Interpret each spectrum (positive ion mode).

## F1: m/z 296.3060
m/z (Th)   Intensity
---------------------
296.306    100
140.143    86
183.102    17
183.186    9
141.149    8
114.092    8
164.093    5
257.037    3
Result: Ion formula C18H38N3+; adduct and structure open. RT = 1.0 min.
Peaks: 140.143 C9H18N+ | 183.186 C11H23N2+ | 296.306 C18H38N3+ precursor

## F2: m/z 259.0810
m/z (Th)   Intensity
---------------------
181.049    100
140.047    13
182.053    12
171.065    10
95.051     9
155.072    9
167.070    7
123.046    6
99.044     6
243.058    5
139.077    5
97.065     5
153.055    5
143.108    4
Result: C11H15O7+; most likely C11H14O7 as [M+H]+. No structure assigned. Likely class: Benzene and substituted derivatives. RT = 1.6 min.
Peaks: 97.065 C6H9O+ | 99.044 C5H7O2+ | 140.047 C7H8O3+• | 153.055 C8H9O3+ | 167.070 C9H11O3+ (loss of C2H4O4) | 171.065 C8H11O4+ (loss of C3H4O3) | 181.049 C9H9O4+ (loss of C2H6O3)

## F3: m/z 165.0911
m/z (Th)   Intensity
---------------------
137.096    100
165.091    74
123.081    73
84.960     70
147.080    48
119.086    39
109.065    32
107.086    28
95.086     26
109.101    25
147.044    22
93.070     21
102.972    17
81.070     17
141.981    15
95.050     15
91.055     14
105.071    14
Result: Ion formula C10H13O2+; adduct and structure open. RT = 1.6 min.
Peaks: 81.070 C6H9+ (loss of C4H4O2) | 91.055 C7H7+ (loss of C3H6O2) | 93.070 C7H9+ (loss of C3H4O2) | 95.050 C6H7O+ (loss of C4H6O) | 95.086 C7H11+ (loss of C3H2O2) | 107.086 C8H11+ (loss of C2H2O2) | 109.065 C7H9O+ (loss of C3H4O) | 109.101 C8H13+ (loss of C2O2) | 119.086 C9H11+ (loss of CH2O2) | 137.096 C9H13O+ (loss of CO) | 147.080 C10H11O+ (loss of H2O) | 165.091 C10H13O2+ precursor

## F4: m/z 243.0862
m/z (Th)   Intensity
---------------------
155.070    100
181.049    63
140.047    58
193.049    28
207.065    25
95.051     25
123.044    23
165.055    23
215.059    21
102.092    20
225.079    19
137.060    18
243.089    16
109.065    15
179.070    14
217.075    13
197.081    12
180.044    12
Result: C11H15O6+; most likely C11H14O6 as [M+H]+. No structure assigned. RT = 1.3 min.
Chance of each structure for C11H14O6 [M+H]+: 2,3-dihydroxy-1-(4-hydroxy-3,5-dimethoxyphenyl)propan-1-one, COc1cc(C(=O)C(O)CO)cc(OC)c1O (0.48) | methyl 2-hydroxy-2-(4-hydroxy-3,5-dimethoxyphenyl)acetate, COC(=O)C(O)c1cc(OC)c(O)c(OC)c1 (0.04) | something else (0.48)
Peaks: 109.065 C7H9O+ | 123.044 C7H7O2+ | 137.060 C8H9O2+ | 140.047 C7H8O3+• | 155.070 C8H11O3+ (loss of C3H4O3) | 165.055 C9H9O3+ (loss of C2H6O3) | 179.070 C10H11O3+ (loss of CH2O2 + H2O) | 181.049 C9H9O4+ (loss of C2H6O2) | 193.049 C10H9O4+ (loss of CH6O2) | 197.081 C10H13O4+ (loss of CH2O2) | 207.065 C11H11O4+ (loss of 2 H2O) | 243.089 C11H15O6+ precursor

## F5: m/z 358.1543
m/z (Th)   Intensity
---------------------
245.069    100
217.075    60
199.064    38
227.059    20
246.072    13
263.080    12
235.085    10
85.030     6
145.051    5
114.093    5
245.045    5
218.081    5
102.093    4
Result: Unassigned. RT = 1.0 min

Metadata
Species: Homo sapiens
MS platform: Q Exactive
Preparation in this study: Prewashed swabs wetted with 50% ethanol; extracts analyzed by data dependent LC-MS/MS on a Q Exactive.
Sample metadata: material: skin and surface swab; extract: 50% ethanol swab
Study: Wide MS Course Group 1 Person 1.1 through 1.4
